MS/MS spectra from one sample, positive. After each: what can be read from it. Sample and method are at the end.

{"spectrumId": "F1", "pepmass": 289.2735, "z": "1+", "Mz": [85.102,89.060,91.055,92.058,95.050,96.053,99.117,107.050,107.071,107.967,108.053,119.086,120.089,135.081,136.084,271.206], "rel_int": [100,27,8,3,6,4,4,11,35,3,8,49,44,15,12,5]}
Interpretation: Composition C17H37O3+; not identified further. Another ion of the same compound would help confirm this. tR 652 s.
Fragment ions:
  107.071 C4H11O3+
  99.117 C7H15+
  85.102 C6H13+

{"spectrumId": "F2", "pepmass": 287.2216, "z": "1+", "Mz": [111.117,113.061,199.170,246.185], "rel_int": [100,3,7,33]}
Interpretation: Ion C16H31O4+, likely [M+H]+ of C16H30O4; structure open. tR 651 s.
Candidates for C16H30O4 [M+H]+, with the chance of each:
  2,2,4-Trimethyl-1,3-pentadienol diisobutyrate, CC(C)C(=O)OCC(C)(C)C(OC(=O)C(C)C)C(C)C, p=0.48
  2,4,4-trimethylpentane-1,3-diyl bis(2-methylpropanoate), CC(C)C(=O)OCC(C)C(OC(=O)C(C)C)C(C)(C)C, p=0.12
  CC(COC(=O)C(C)C)CC(C)(C)COC(=O)C(C)C, p=0.04
  (3-butanoyloxy-2,2,4-trimethylpentyl) butanoate, CCCC(=O)OCC(C)(C)C(OC(=O)CCC)C(C)C, p=0.04
  something else, p=0.32
Fragment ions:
  199.170 C12H23O2+
  111.117 C8H15+

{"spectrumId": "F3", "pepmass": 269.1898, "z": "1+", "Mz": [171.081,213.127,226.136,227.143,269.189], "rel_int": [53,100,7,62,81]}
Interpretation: Composition C19H25O+; not identified further. tR 647 s.
Fragment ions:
  269.189 C19H25O+ (precursor)
  227.143 C16H19O+
  213.127 C15H17O+
  171.081 C12H11O+

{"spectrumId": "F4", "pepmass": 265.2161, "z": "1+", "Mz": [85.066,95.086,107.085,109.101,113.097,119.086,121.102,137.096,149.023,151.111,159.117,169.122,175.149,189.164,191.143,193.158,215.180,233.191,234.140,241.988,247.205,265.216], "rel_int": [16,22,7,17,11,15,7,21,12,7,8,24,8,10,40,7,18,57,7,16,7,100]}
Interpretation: Composition C17H29O2+; not identified further. tR 648 s.
Fragment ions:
  265.216 C17H29O2+ (precursor)
  233.191 C16H25O+
  215.180 C16H23+
  193.158 C13H21O+
  191.143 C13H19O+
  189.164 C14H21+
  175.149 C13H19+
  151.111 C10H15O+
  137.096 C9H13O+
  121.102 C9H13+
  119.086 C9H11+
  113.097 C7H13O+
  109.101 C8H13+
  107.085 C8H11+
  95.086 C7H11+
  85.066 C5H9O+

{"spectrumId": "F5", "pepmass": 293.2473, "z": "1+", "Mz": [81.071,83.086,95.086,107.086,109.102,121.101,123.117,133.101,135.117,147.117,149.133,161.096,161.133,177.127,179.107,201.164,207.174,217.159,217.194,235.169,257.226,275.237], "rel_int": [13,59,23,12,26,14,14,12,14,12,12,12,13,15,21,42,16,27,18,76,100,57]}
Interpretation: Ion C19H33O2+, likely [M+H]+ of C19H32O2; structure open. tR 652 s.
Fragment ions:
  275.237 C19H31O+
  257.226 C19H29+
  235.169 C15H23O2+
  207.174 C14H23O+
  179.107 C11H15O2+
  177.127 C12H17O+
  161.133 C12H17+
  161.096 C11H13O+
  149.133 C11H17+
  147.117 C11H15+
  135.117 C10H15+
  133.101 C10H13+
  123.117 C9H15+
  121.101 C9H13+
  109.102 C8H13+
  107.086 C8H11+
  95.086 C7H11+
  83.086 C6H11+
  81.071 C6H9+

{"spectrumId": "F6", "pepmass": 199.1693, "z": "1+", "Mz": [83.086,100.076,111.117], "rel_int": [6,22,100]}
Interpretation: Ion C12H23O2+, likely [M+H]+ of C12H22O2; structure open. tR 650 s.
Candidates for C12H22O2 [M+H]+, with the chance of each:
  1-Octen-3-yl butyrate, C=CC(CCCCC)OC(=O)CCC, p=0.21
  oct-7-enyl butanoate, C=CCCCCCCOC(=O)CCC, p=0.09
  [(Z)-oct-5-enyl] 2-methylpropanoate, CCC=CCCCCOC(=O)C(C)C, p=0.04
  something else, p=0.66
Fragment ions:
  111.117 C8H15+
  83.086 C6H11+

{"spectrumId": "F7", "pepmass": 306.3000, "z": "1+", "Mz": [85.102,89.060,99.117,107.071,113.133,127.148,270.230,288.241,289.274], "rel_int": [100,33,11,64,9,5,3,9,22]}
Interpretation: Ion C17H40NO3+, likely [M+NH4]+ of C17H36O3; structure open. Likely class: Organooxygen compounds. tR 651 s.
Candidates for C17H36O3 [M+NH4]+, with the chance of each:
  2-(2-tridecoxyethoxy)ethanol, CCCCCCCCCCCCCOCCOCCO, p=0.16
  2-[2-(11-methyldodecoxy)ethoxy]ethanol, CC(C)CCCCCCCCCCOCCOCCO, p=0.08
  CCC(C)CCCCCCCCCOCCOCCO (in silico), p=0.03
  something else, p=0.73
Fragment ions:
  289.274 C17H37O3+
  127.148 C9H19+
  113.133 C8H17+
  107.071 C4H11O3+
  99.117 C7H15+
  85.102 C6H13+

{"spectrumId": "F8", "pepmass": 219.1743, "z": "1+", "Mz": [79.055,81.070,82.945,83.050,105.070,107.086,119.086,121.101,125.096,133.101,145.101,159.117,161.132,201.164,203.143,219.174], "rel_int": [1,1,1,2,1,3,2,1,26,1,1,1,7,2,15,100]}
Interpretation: Ion C15H23O+, likely [M+H]+ of C15H22O; structure open. tR 651 s.
Candidates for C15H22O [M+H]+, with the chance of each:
  Curlone, C=C1C=CC(C(C)CC(=O)C=C(C)C)CC1, p=0.14
  something else, p=0.86
Fragment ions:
  219.174 C15H23O+ (precursor)
  203.143 C14H19O+
  201.164 C15H21+
  161.132 C12H17+
  159.117 C12H15+
  133.101 C10H13+
  125.096 C8H13O+
  121.101 C9H13+
  119.086 C9H11+
  107.086 C8H11+
  105.070 C8H9+
  83.050 C5H7O+

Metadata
Source given for the study: environmental samples
Acquired on: Q Exactive
Preparation in this study: Solid-phase extraction (PPL) of seawater DOM; 2D-LC with first-dimension fractionation, then reversed-phase LC-MS/MS on Q Exactive, acidic and basic conditions.
Method: acidic mobile phase
Setting: surface seawater, pier
Material: seawater dissolved organic matter
Project: 2D-DOM I
Tags: DOM, Metabolomics, Non-targted Metabolomics
MassIVE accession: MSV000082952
